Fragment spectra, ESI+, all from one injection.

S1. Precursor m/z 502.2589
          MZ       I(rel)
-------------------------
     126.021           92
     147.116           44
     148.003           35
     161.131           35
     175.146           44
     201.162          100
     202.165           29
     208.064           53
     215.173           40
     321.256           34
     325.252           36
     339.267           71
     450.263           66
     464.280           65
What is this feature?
Ion formula C26H41NNaO5S+; adduct and structure open. Another ion of the same compound would help confirm this. Retention time: 252 s.
Peaks: 126.021 = C2H8NO3S+; 147.116 = C11H15+; 208.064 = C7H14NO4S+

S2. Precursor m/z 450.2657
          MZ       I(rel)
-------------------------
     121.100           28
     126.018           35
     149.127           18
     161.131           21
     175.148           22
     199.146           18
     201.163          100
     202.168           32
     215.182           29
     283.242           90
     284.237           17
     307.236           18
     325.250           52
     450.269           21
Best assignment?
Ion formula C25H40NO4S+; adduct and structure open. Possibly an in-source product of S1. Retention time: 254 s.
Peaks: 121.100 = C9H13+; 126.018 = C5H4NO3+; 161.131 = C12H17+; 175.148 = C13H19+; 199.146 = C15H19+; 201.163 = C15H21+; 215.182 = C13H27S+; 284.237 = C20H30N+; 325.250 = C23H33O+; 450.269 = C25H40NO4S+ (precursor)

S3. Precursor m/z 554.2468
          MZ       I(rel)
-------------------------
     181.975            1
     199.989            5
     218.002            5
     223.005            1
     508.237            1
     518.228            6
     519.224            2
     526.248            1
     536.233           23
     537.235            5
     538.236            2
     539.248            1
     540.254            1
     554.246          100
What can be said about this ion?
Formula only (level 4): C27H33FN7O3P, [M+H]+. Retention time: 261 s.
Peaks: 519.224 = C27H32N6O3P+ (loss of H2FN); 554.246 = C27H34FN7O3P+ (precursor)

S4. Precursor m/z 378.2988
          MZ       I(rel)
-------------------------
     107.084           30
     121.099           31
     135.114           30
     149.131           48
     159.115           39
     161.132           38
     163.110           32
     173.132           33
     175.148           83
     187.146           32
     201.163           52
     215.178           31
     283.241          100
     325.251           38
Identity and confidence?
Ion formula C23H40NO3+; adduct and structure open. Retention time: 281 s.
Peaks: 107.084 = C8H11+; 149.131 = C11H17+; 161.132 = C12H17+; 173.132 = C13H17+; 175.148 = C13H19+; 201.163 = C15H21+; 215.178 = C16H23+; 283.241 = C21H31+ (loss of C2H9NO3); 325.251 = C23H33O+ (loss of 2 H2O + NH3)

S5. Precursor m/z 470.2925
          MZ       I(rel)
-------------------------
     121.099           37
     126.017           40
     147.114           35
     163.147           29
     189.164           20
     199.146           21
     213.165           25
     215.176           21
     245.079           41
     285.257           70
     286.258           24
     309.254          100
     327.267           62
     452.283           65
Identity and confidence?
Level 3: related to the [M+H-H2O]+ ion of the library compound, CC(CC(=O)NCCS(=O)(=O)O)C1CCC2C3C(O)CC4CC(O)CCC4(C)C3CCC12C, with +H2 (+2.0157 Da). That gives C25H44NO5S+. The link is tentative. Retention time: 296 s.
Peaks: 126.017 = C5H4NO3+; 163.147 = C12H19+; 189.164 = C14H21+; 199.146 = C15H19+; 213.165 = C13H25S+; 285.257 = C21H33+; 309.254 = C23H33+; 327.267 = C23H35O+; 452.283 = C25H42NO4S+ (loss of H2O)

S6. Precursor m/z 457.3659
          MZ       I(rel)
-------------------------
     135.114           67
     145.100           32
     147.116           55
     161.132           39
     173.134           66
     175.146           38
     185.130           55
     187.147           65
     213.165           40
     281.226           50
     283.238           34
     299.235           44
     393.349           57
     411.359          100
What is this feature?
Ion formula C30H49O3+; adduct and structure open. Retention time: 413 s.
Peaks: 145.100 = C11H13+; 147.116 = C11H15+; 161.132 = C12H17+; 173.134 = C13H17+; 175.146 = C13H19+; 187.147 = C14H19+; 213.165 = C16H21+; 281.226 = C21H29+; 299.235 = C21H31O+; 393.349 = C29H45+ (loss of CH2O2 + H2O); 411.359 = C29H47O+ (loss of CH2O2)

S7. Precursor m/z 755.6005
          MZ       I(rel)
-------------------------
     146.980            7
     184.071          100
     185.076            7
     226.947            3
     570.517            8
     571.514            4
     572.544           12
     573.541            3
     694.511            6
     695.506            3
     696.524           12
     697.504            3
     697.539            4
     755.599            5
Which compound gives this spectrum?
Unassigned. Retention time: 475 s.

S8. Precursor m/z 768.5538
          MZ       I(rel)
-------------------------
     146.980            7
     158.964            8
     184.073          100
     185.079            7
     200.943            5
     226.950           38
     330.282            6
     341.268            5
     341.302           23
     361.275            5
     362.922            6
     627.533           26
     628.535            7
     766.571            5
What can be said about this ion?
Ion formula C43H79NO8P+; adduct and structure open. Retention time: 543 s.
Peaks: 184.073 = C5H15NO4P+; 341.268 = C20H37O4+; 341.302 = C21H41O3+; 627.533 = C41H71O4+

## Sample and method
Source given for the study: animalia
Mass spectrometer: maXis
Preparation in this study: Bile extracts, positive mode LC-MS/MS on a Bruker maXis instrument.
Method: positive mode LC-MS/MS, maXis
Material: bile
Data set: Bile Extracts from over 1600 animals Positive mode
